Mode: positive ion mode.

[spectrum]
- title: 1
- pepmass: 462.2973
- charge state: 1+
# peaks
82.0565 : 4
95.0854 : 16 = C7H11+
97.0998 : 11 = C7H13+
98.9809 : 7
119.0826 : 6
122.1082 : 5
123.0764 : 6
132.0780 : 5
136.9261 : 5
137.0608 : 4
142.0263 : 10 = C2H9NO4P+
149.1377 : 5
155.0108 : 5
161.0954 : 5 = C11H13O+
166.1582 : 5 = C11H20N+
177.0843 : 5
185.1269 : 5
191.1789 : 6 = C14H23+
194.1893 : 6 = C13H24N+
209.2111 : 5
215.9825 : 4
238.9755 : 6
252.2715 : 5
257.1000 : 5
259.2427 : 5
264.9983 : 5
290.2839 : 100 = C20H36N+ (C3H9O6P lost)
291.2891 : 26
298.9878 : 8
307.1429 : 6
308.2909 : 31 = C20H38NO+ (C3H7O5P lost)
309.2982 : 11
317.0008 : 6
388.2604 : 10 = C20H39NO4P+ (C3H6O2 lost)
417.1978 : 6
462.2926 : 17 = C23H45NO6P+ (precursor)
Interpretation: The ion is C23H45NO6P+. Estimated probability 0.90. Eluted at 6.6 min.

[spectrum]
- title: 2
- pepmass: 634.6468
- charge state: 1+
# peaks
97.1011 : 5 = C7H13+
133.0824 : 6
133.1042 : 5
137.1312 : 5 = C10H17+
139.0368 : 7
184.0706 : 4
206.1120 : 6
262.1161 : 7
266.2785 : 22
267.1577 : 4
268.2581 : 6
268.2994 : 100 = C18H38N+
269.3027 : 6
270.3019 : 6
270.3288 : 7
281.1190 : 6
286.3156 : 5
286.3571 : 5
287.3058 : 4
337.2799 : 8
339.2956 : 5
340.3010 : 6
348.3482 : 7
361.2615 : 4
366.3671 : 5
367.3965 : 8
497.3014 : 5
543.5024 : 4
586.5319 : 7
601.5253 : 5
614.6025 : 6
615.6796 : 4
616.6429 : 12
617.6690 : 5
631.3976 : 6
631.5284 : 8
Interpretation: The ion is C42H84NO2+. Estimated probability 0.95. Eluted at 11.4 min.

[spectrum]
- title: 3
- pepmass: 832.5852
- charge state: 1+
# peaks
86.0971 : 4
95.0816 : 7
184.0716 : 100
185.0762 : 21
186.0785 : 7
269.2202 : 3
288.1596 : 3
290.1754 : 4
321.2707 : 3
334.1797 : 5 = C22H24NO2+
361.2724 : 9 = C23H37O3+
389.3181 : 8 = C29H41+
454.2456 : 4 = C27H37NO3P+
495.2809 : 4 = C27H44O6P+
528.3044 : 4
647.4922 : 4
647.8920 : 3
648.4942 : 4
652.5301 : 4
671.3710 : 4
759.5821 : 3
770.5516 : 5
772.5791 : 4
774.5302 : 4
774.5779 : 5
775.5266 : 8
776.5410 : 4
777.5239 : 8
777.6113 : 5
787.5637 : 3
798.6146 : 4
828.6924 : 4
829.6978 : 4
830.5757 : 54
830.6921 : 9
832.5841 : 12 = C48H83NO8P+ (precursor)
Interpretation: Level 3: PC 40:7 | C48H82NO8P | [M+H]+. Sum composition; the individual chains are not resolved. Eluted at 11.2 min.

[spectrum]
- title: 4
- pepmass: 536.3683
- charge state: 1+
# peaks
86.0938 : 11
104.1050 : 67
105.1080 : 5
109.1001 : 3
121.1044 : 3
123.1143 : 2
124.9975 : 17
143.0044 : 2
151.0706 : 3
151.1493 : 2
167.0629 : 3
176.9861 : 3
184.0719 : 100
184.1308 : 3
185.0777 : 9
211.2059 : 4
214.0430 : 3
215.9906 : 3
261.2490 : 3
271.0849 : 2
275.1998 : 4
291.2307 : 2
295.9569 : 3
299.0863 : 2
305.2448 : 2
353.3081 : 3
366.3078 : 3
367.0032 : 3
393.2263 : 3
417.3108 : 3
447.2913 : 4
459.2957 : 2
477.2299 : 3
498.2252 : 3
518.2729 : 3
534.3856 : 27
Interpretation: lysophosphatidylcholine; LPC 19:1; C27H54NO7P; [M+H]+. Eluted at 7.2 min.

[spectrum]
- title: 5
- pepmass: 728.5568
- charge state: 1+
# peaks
107.0494 : 3
121.1003 : 3
133.1051 : 3
149.1293 : 4
184.0702 : 31
185.0782 : 3
263.2392 : 4
265.2542 : 7
269.1550 : 3
279.2660 : 8 = C19H35O+
289.2937 : 3
292.3022 : 4
294.3133 : 5 = C20H40N+
295.3163 : 3
307.2980 : 3
313.2685 : 3
337.2728 : 38 = C21H37O3+
338.2808 : 8
339.2883 : 100 = C21H39O3+
340.2929 : 31
341.2907 : 3
361.2735 : 7
362.2773 : 9 = C19H41NO3P+
363.2864 : 11 = C23H39O3+
364.2547 : 4
364.2939 : 5 = C19H43NO3P+
365.2569 : 3
390.2799 : 10
391.2873 : 3
392.2911 : 12
466.3337 : 4
585.5238 : 6
586.5281 : 3
587.5240 : 6
589.5415 : 8
590.5532 : 6
Interpretation: Lipid PE O-36:3 (C41H78NO7P, [M+H]+); chains and positions are not fixed. Estimated probability 0.92. Eluted at 7.6 min.

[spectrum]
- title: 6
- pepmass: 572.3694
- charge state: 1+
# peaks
98.0646 : 7
104.1041 : 19
125.0924 : 5 = C6H14NaO+
128.0203 : 5
140.1239 : 4
146.9793 : 13
165.0463 : 4
179.1763 : 4
185.0820 : 3
189.1629 : 4 = C14H21+
198.0697 : 4
205.1261 : 3
205.1920 : 4
225.1760 : 4
231.2088 : 4
239.1221 : 5 = C11H20NaO4+
240.0979 : 8
247.1330 : 3
251.1116 : 4
279.1654 : 4
343.1154 : 6
352.1691 : 3
362.0821 : 4
367.3166 : 11
368.3168 : 6
369.3289 : 7
387.2810 : 4
389.3019 : 4
390.3001 : 4
451.2477 : 3
469.2668 : 9 = C23H43NaO6P+ (C5H13NO lost)
470.2842 : 5
513.2945 : 100 = C25H47NaO7P+ (C3H9N lost)
514.2950 : 32
515.2899 : 9
572.3740 : 11
Interpretation: Ion C28H56NNaO7P+, likely [M+Na]+ of C28H56NO7P; structure open. Estimated probability 0.93. Eluted at 7.5 min.

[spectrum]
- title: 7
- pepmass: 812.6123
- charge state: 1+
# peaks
146.9810 : 13
184.0728 : 100
185.0760 : 5
207.9972 : 2
605.5435 : 3
625.5112 : 2
627.5334 : 7
628.5272 : 5 = C40H70NO4+ (C6H17O4P lost)
749.5067 : 4
751.5252 : 6
752.5285 : 5
755.4960 : 4
808.5775 : 4
809.5880 : 3
810.5959 : 12
812.6058 : 6 = C46H87NO8P+ (precursor)
Interpretation: Ion C46H87NO8P+, likely [M+H]+ of C46H86NO8P; structure open. Estimated probability 0.94. Eluted at 11.3 min.

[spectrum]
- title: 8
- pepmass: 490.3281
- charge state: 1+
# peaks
98.9836 : 7 = H4O4P+
109.0992 : 3
121.0995 : 2 = C9H13+
133.0973 : 2
135.1142 : 3
147.1139 : 3
149.1307 : 5 = C11H17+
155.0078 : 8
206.1869 : 3
318.3143 : 100 = C22H40N+ (C3H9O6P lost)
319.3165 : 23
320.3228 : 4
336.3249 : 54 = C22H42NO+ (C3H7O5P lost)
337.3280 : 4
353.3032 : 12
416.2897 : 12 = C22H43NO4P+ (C3H6O2 lost)
417.2944 : 4
472.3194 : 9
473.3242 : 2
490.3300 : 10 = C25H49NO6P+ (precursor)
Interpretation: Level 3: related to LPE O-18:2, with +C2H2 (+26.0157 Da). (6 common, 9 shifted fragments) Ion C25H49NO6P+, neutral C25H48NO6P. The scaffold is a hypothesis. Eluted at 7.2 min.

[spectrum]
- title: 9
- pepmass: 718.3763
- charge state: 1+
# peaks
86.0944 : 5
87.0537 : 6 = C3H7N2O+
120.0793 : 4 = C8H10N+
129.1015 : 5 = C6H13N2O+
136.0723 : 5
143.1151 : 3
200.1422 : 8 = C14H18N+
201.1224 : 4 = C9H17N2O3+
215.1376 : 4 = C10H19N2O3+
228.1317 : 6 = C10H18N3O3+
229.1179 : 27
258.1433 : 4
263.1375 : 65 = C14H19N2O3+
264.1400 : 10
298.1389 : 4
315.1623 : 4
325.1517 : 4 = C19H21N2O3+
326.1342 : 4
326.1641 : 3
343.1585 : 100
344.1639 : 15
358.1600 : 4
372.1754 : 3
377.2326 : 4
391.1954 : 5
393.2140 : 6 = C24H29N2O3+
410.2404 : 4
411.2213 : 10
417.2264 : 4
428.2519 : 41 = C24H34N3O4+
429.2473 : 7
456.2435 : 18
457.2464 : 10 = C17H37N4O10+
667.2752 : 4
669.0520 : 3
715.4061 : 5
Interpretation: Ion C34H52N7O10+, likely [M+H]+ of C34H51N7O10; structure open. Estimated probability 0.91. Eluted at 4.0 min.

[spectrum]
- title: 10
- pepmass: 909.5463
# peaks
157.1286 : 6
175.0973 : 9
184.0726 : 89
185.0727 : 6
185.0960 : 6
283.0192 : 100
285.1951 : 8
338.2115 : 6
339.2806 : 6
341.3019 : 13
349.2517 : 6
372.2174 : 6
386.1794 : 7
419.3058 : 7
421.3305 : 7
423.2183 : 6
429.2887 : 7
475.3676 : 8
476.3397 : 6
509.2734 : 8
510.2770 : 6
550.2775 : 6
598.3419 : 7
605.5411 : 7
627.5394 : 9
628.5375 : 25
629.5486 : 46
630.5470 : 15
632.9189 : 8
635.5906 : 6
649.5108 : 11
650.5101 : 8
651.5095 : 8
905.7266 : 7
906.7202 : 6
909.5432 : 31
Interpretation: Unassigned. Eluted at 8.2 min.

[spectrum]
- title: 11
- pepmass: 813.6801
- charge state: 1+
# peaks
86.0928 : 3
146.9827 : 5 = C4H4O4P+
184.0722 : 100
185.0751 : 9
208.0000 : 4
611.5431 : 3
627.5310 : 7
628.5350 : 4
633.5167 : 3
751.5286 : 6
752.5383 : 8
753.5215 : 2
757.5142 : 12
758.5182 : 8
810.5963 : 12
811.6028 : 10
Interpretation: Ion C47H94N2O6P+, likely [M+H]+ of C47H93N2O6P; structure open. Estimated probability 0.90. Eluted at 12.8 min.

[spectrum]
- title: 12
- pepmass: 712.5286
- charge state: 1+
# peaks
86.0934 : 10
101.0011 : 9
101.0691 : 13
125.0061 : 6
184.0704 : 100
185.0775 : 13
224.1765 : 6
276.0901 : 7
279.2774 : 7
293.2829 : 11 = C20H37O+
297.1753 : 9
361.2733 : 6
364.1569 : 6
366.1873 : 6
405.2323 : 7
415.0312 : 6
455.2254 : 9
459.3143 : 11
507.5158 : 9
508.2559 : 6
508.4803 : 13
529.4506 : 5
585.3229 : 7
653.4561 : 15
654.4817 : 7 = C37H69NO6P+ (C3H6O lost)
712.5203 : 6 = C40H75NO7P+ (precursor)
Interpretation: Level 3: PC O-32:4 | C40H74NO7P | [M+H]+. Eluted at 12.9 min.

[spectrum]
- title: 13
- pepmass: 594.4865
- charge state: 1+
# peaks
86.0927 : 7
104.1056 : 100 = C5H14NO+
105.1080 : 7
106.1062 : 7
123.0383 : 4
123.0601 : 6
125.0019 : 5
126.0943 : 6
153.0629 : 6
184.0745 : 63
185.0726 : 6
207.1349 : 5
221.9356 : 4
263.1894 : 6
271.1987 : 7
287.9974 : 7
306.1790 : 6 = C14H29NO4P+
310.3037 : 5
311.3006 : 7
312.2979 : 9
389.2201 : 4
480.2397 : 6
591.3593 : 4
591.4507 : 16
592.4787 : 5
594.4822 : 81
Interpretation: Ion C32H69NO6P+, likely [M+H]+ of C32H68NO6P; structure open. Class: Glycerophospholipids. Estimated probability 0.92. Eluted at 8.8 min.

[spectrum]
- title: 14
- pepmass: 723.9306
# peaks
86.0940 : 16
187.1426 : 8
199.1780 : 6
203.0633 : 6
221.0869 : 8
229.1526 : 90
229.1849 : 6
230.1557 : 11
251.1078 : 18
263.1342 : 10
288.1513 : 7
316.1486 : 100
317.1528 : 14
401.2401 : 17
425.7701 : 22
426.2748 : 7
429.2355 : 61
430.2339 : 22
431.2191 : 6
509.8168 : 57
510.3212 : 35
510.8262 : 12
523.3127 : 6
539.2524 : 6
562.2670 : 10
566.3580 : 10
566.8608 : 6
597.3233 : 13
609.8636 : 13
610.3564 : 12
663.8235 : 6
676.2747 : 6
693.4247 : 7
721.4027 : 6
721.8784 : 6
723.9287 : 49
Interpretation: Unassigned. Eluted at 4.2 min.

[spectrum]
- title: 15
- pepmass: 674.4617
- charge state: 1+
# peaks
163.1115 : 4 = C11H15O+
184.0711 : 10
205.1197 : 3
219.1719 : 14 = C15H23O+
267.1229 : 93 = C17H17NO2+•
268.1224 : 13 = C21H16+•
269.1269 : 5
285.1323 : 5 = C14H21O6+
313.2739 : 3
323.1838 : 100 = C18H27O5+
324.1873 : 18
325.1883 : 2
379.2467 : 10 = C22H35O5+
415.1754 : 28
416.1774 : 14 = C23H28O7+•
433.1852 : 26
434.1845 : 11
471.2356 : 19
472.2385 : 8
473.2335 : 2
489.2480 : 12
527.2983 : 35
528.3056 : 11 = C31H44O7+•
529.3068 : 3
545.3034 : 5 = C31H45O8+ (C8H19N lost)
546.3143 : 2
583.3634 : 3
Interpretation: The ion is C39H64NO8+. Estimated probability 0.94. Eluted at 8.5 min.

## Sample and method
Source: Homo sapiens
Instrument: maXis
Preparation in this study: Sputum extracted with ethyl acetate then methanol, diluted in methanol with ampicillin internal standard; Bruker maXis Impact II LC-MS/MS, Kinetex C18 UPLC column, 14 min water-acetonitrile gradient.
Run details: clinical group: cystic fibrosis; extract: ethyl acetate and methanol; material: sputum; method: Bruker maXis Impact II, C18 reversed-phase LC-MS/MS
Project: Longitudinal CF Sputum Samples
